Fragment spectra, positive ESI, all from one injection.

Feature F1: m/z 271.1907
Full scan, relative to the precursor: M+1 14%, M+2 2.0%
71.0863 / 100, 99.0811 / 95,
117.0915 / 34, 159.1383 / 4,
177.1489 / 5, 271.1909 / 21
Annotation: The ion is C15H27O4+. RT 4.0 min. Collision energy 27.5.
Fragment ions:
- 71.0863 C5H11+
- 99.0811 C6H11O+
- 117.0915 C6H13O2+
- 177.1489 C9H21O3+ (C6H6O lost)
- 271.1909 C15H27O4+ (precursor)

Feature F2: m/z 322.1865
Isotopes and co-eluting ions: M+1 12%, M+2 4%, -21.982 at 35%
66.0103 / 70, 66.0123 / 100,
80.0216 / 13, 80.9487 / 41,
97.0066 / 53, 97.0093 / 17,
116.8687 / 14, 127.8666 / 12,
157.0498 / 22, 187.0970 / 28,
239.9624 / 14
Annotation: No confident match or formula. RT 4.1 min. Collision energy 27.5.

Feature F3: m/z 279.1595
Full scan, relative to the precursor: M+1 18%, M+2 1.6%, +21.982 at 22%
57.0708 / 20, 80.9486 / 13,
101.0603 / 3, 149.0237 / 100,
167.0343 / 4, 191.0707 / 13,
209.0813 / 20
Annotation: C16H23O4+; most likely C16H22O4 as [M+H]+. No structure assigned. Class: Benzene and substituted derivatives. RT 4.1 min. Collision energy 27.5.
Ranked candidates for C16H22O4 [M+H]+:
- 2-O-pentan-2-yl 1-O-propyl benzene-1,2-dicarboxylate, CCCOC(=O)c1ccccc1C(=O)OC(C)CCC (0.06)
- Dibutyl phthalate, CCCCOC(=O)c1ccccc1C(=O)OCCCC (0.04)
- Diisobutyl phthalate, CC(C)COC(=O)c1ccccc1C(=O)OCC(C)C (0.03)
- other (0.87)
Fragment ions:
- 57.0708 C4H9+
- 149.0237 C8H5O3+
- 167.0343 C8H7O4+
- 191.0707 C11H11O3+ (C5H12O lost)
- 209.0813 C11H13O4+ (C5H10 lost)

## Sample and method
Source: Homo sapiens
Acquired on: Thermo Q Exactive Orbitrap
Study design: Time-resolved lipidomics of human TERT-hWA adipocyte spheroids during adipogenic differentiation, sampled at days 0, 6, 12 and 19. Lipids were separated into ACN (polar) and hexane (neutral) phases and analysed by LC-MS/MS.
Time: day 6
Strain: TERT-hWA
Material: Adipocyte spheroids
Extract: hexane phase
Method: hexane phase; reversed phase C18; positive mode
Treatment: adipogenic differentiation cocktail
Study: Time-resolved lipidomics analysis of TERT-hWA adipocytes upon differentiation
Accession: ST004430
